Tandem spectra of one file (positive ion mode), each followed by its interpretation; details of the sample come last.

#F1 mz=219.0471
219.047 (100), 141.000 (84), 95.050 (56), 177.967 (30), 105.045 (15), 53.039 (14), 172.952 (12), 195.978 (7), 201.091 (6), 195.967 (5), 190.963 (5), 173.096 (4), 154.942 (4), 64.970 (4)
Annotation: Assigned ions: 141.000 C6H5O2S+, 95.050 C6H7O+, 64.970 HO2S+, 53.039 C4H5+. Diphenylsulfone, O=S(=O)(c1ccccc1)c1ccccc1 or a close isomer (C12H10O2S, [M+H]+). Class: Benzene and substituted derivatives. (p = 0.97). Retention time: 0.1 min.
Chance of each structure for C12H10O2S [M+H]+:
- Diphenylsulfone, O=S(=O)(c1ccccc1)c1ccccc1 (47%)
- something else (53%)

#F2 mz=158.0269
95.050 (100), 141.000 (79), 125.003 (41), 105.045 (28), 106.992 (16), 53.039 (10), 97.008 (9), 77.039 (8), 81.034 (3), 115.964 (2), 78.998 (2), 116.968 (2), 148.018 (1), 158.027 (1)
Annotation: Fragment formulas: 141.000 C6H5O2S+, 95.050 C6H7O+, 77.039 C6H5+, 53.039 C4H5+. Composition C6H8NO2S+; not identified further. Class: Benzene and substituted derivatives. (p = 1.00). Retention time: 0.3 min.

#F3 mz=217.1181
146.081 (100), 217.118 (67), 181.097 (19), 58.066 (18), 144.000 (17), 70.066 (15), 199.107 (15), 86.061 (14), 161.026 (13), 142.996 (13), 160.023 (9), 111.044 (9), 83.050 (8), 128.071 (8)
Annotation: Fragment formulas: 199.107 C9H15N2O3+, 181.097 C9H13N2O2+, 146.081 C6H12NO3+, 86.061 C4H8NO+, 70.066 C4H8N+, 58.066 C3H8N+. C9H17N2O4+; most likely C9H16N2O4 as [M+H]+. No structure assigned. Class: Carboxylic acids and derivatives. (p = 0.81). Retention time: 0.7 min.

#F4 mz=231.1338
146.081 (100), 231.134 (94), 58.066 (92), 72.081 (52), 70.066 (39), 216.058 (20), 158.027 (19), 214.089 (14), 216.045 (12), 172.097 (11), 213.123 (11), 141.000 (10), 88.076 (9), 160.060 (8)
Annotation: Main product ions: 213.123 C10H17N2O3+, 172.097 C8H14NO3+, 146.081 C6H12NO3+, 72.081 C4H10N+, 70.066 C4H8N+, 58.066 C3H8N+. Composition C10H19N2O4+; not identified further. (p = 0.99). Retention time: 0.7 min.

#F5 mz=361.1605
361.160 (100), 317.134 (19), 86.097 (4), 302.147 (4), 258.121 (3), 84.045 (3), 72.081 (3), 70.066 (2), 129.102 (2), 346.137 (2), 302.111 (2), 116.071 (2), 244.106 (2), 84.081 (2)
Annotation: Peaks explained: 317.134 C13H21N2O7+, 86.097 C5H12N+, 84.045 C4H6NO+, 72.081 C4H10N+. C15H25N2O8+; most likely C15H24N2O8 as [M+H]+. No structure assigned. Class: Carboxylic acids and derivatives. (p = 0.99). Retention time: 0.9 min.

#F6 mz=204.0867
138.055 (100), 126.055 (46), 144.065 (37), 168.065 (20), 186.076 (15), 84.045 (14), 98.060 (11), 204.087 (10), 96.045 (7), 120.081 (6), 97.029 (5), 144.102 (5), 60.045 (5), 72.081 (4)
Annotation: Neutral losses: H2O (water) to 186.076, H4O2 (two waters) to 168.065. Putatively N-acetylglucosamine (C8H15NO6, [M+H-H2O]+): O1C(O)C(N=C(C)O)C(O)C(O)C1CO Ambiguous: N-Acetyl-D-Mannosamine (CC(=O)NC(C=O)C(O)C(O)C(O)CO) fits too. Compound class: Organic oxygen compounds > Organooxygen compounds. Retention time: 0.9 min.

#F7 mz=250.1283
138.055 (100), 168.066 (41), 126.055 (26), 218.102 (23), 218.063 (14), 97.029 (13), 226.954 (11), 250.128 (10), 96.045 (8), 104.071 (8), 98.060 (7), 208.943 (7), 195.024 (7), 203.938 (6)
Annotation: Main product ions: 168.066 C8H10NO3+, 138.055 C7H8NO2+. C10H20NO6+; most likely C10H19NO6 as [M+H]+. No structure assigned. Class: Organooxygen compounds. (p = 0.94). Retention time: 1.3 min.

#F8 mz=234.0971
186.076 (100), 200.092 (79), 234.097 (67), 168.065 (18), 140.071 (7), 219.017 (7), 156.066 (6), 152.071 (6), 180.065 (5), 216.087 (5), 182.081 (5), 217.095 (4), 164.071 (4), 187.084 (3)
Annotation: Fragments: 186.076 C8H12NO4+, 168.065 C8H10NO3+, 140.071 C7H10NO2+. C9H16NO6+; most likely C9H15NO6 as [M+H]+. No structure assigned. (p = 0.75). Retention time: 1.5 min.

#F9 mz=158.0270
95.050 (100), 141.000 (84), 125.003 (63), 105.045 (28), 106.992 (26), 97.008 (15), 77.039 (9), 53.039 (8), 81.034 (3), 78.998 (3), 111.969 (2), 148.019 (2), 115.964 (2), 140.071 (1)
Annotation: Assigned ions: 141.000 C6H5O2S+, 95.050 C6H7O+, 77.039 C6H5+, 53.039 C4H5+. Composition C6H8NO2S+; not identified further. Class: Benzene and substituted derivatives. (p = 1.00). Retention time: 1.5 min.

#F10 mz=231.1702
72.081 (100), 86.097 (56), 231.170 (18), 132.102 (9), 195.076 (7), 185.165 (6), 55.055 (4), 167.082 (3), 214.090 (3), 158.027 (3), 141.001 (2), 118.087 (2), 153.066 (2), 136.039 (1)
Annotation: The precursor loses CH2O2 (formic acid (or H2O + CO)) to 185.165. Characteristic ions: 86.097 leucine/isoleucine immonium, 72.081 valine immonium. Putatively ValylIsoleucine (C11H22N2O3, [M+H]+): CCC(C)C(NC(=O)C(N)C(C)C)C(=O)O No standard was run, so an isomer is possible. Belongs to Organic acids and derivatives > Carboxylic acids and derivatives. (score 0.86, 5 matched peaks). Retention time: 1.7 min.

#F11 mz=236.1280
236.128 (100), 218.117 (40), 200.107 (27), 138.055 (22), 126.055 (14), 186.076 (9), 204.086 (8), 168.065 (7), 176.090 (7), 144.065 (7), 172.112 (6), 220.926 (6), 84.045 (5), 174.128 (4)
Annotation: Composition C13H18NO3+; not identified further. (p = 0.99). Retention time: 1.8 min.

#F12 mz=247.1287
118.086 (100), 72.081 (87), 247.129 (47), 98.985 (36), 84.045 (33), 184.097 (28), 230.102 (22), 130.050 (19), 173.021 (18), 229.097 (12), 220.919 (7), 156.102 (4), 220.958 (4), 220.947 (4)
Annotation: Assigned ions: 230.102 C10H16NO5+, 184.097 C9H14NO3+, 130.050 C5H8NO3+, 118.086 C5H12NO2+, 84.045 C4H6NO+, 72.081 C4H10N+. C10H19N2O5+; most likely C10H18N2O5 as [M+H]+. No structure assigned. Class: Carboxylic acids and derivatives. (p = 0.97). Retention time: 1.8 min.
Chance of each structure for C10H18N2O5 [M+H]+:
- gamma-glutamylvaline, CC(C)C(NC(=O)CCC(N)C(=O)O)C(=O)O (17%)
- 2-amino-5-[[(1S)-1-carboxybutyl]amino]-5-oxopentanoic acid, CCCC(NC(=O)CCC(N)C(=O)O)C(=O)O (9%)
- something else (74%)

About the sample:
Source given for the study: environmental samples
Preparation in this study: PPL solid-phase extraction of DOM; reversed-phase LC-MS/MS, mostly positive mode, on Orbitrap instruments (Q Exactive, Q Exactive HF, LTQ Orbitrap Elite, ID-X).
Material: algae extract 15% in marine DOM
Extract: PPL solid-phase extraction
Method: laboratory 8
Project: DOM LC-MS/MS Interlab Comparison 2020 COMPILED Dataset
